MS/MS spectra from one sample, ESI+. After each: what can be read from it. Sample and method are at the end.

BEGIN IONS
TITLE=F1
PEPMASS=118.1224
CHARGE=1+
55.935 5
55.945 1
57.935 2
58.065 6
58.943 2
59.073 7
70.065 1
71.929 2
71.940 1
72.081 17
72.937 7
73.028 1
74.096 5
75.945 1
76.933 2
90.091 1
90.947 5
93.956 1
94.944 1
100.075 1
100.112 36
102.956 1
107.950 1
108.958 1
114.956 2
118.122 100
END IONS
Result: Composition C6H16NO+; not identified further. (p = 1.00). Retention 2.5 min.
Ranked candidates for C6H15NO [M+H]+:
  0.33 N,N-Diethylethanolamine, CCN(CC)CCO
  0.67 none of these
Peak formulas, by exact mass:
  118.122: C6H16NO+ (precursor)
  100.112: C6H14N+ (H2O lost)
  74.096: C4H12N+ (C2H4O lost)
  72.081: C4H10N+ (C2H6O lost)
  58.065: C3H8N+ (C3H8O lost)

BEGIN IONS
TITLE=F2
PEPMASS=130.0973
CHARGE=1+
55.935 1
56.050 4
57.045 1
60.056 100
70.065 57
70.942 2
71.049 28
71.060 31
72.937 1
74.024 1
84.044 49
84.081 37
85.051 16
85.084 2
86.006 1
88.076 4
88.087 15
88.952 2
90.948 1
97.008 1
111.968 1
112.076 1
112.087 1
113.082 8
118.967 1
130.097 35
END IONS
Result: Composition C5H12N3O+; not identified further. Possibly formed in the source. (p = 0.97). Retention 2.5 min.
Peak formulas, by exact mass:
  130.097: C5H12N3O+ (precursor)
  88.087: C3H10N3+ (C2H2O lost)
  84.044: C4H6NO+ (CH6N2 lost)
  71.060: C3H7N2+ (C2H5NO lost)
  71.049: C4H7O+ (CH5N3 lost)
  70.065: C4H8N+ (CH4N2O lost)
  56.050: C3H6N+ (C2H6N2O lost)

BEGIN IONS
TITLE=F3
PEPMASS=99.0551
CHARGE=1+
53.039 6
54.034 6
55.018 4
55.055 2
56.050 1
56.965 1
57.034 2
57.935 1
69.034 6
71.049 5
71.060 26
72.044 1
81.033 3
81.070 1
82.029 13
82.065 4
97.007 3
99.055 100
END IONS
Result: Composition C4H7N2O+; not identified further. (p = 1.00). Retention 2.5 min.
Peak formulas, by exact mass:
  99.055: C4H7N2O+ (precursor)
  82.029: C4H4NO+ (NH3 lost)
  72.044: C3H6NO+ (HCN lost)
  71.060: C3H7N2+ (CO lost)
  57.034: C3H5O+ (CH2N2 lost)
  55.018: C3H3O+ (CH4N2 lost)
  54.034: C3H4N+ (CH3NO lost)

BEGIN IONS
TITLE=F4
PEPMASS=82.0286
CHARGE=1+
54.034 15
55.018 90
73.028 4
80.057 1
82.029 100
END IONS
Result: Composition C4H4NO+; not identified further. (p = 1.00). Retention 2.6 min.
Peak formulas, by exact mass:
  82.029: C4H4NO+ (precursor)
  55.018: C3H3O+ (HCN lost)
  54.034: C3H4N+ (CO lost)

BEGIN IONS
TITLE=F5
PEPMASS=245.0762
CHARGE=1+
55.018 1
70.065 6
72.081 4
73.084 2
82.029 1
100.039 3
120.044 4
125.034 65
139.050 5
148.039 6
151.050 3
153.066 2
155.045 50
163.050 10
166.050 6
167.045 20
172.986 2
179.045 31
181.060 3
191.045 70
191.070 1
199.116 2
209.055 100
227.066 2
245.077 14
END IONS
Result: C9H12N2O6, seen as [M+H]+. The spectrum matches Pseudouridine, OCC1OC(c2cnc(O)nc2O)C(O)C1O (MSI level 2). Retention 2.7 min.
Peak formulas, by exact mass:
  245.077: C9H13N2O6+ (precursor)
  227.066: C9H11N2O5+ (H2O lost)
  209.055: C9H9N2O4+ (2 H2O lost)
  191.045: C9H7N2O3+ (3 H2O lost)
  181.060: C8H9N2O3+ (CH2O2 + H2O lost)
  179.045: C8H7N2O3+ (CH6O3 lost)
  167.045: C7H7N2O3+ (C2H6O3 lost)
  166.050: C8H8NO3+ (CH5NO3 lost)
  163.050: C8H7N2O2+ (CH6O4 lost)
  155.045: C6H7N2O3+ (C3H6O3 lost)
  153.066: C7H9N2O2+ (C2H4O4 lost)
  151.050: C7H7N2O2+ (C2H6O4 lost)
  148.039: C8H6NO2+ (CH7NO4 lost)
  139.050: C6H7N2O2+
  125.034: C5H5N2O2+
  120.044: C7H6NO+
  100.039: C4H6NO2+
  82.029: C4H4NO+
  55.018: C3H3O+

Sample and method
Species: Homo sapiens
Preparation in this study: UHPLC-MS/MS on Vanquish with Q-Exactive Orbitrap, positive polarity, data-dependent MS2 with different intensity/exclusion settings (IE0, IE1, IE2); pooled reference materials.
This injection: material: plasma; method: LC-MS/MS positive, data-dependent MS2 setting IE2
Title: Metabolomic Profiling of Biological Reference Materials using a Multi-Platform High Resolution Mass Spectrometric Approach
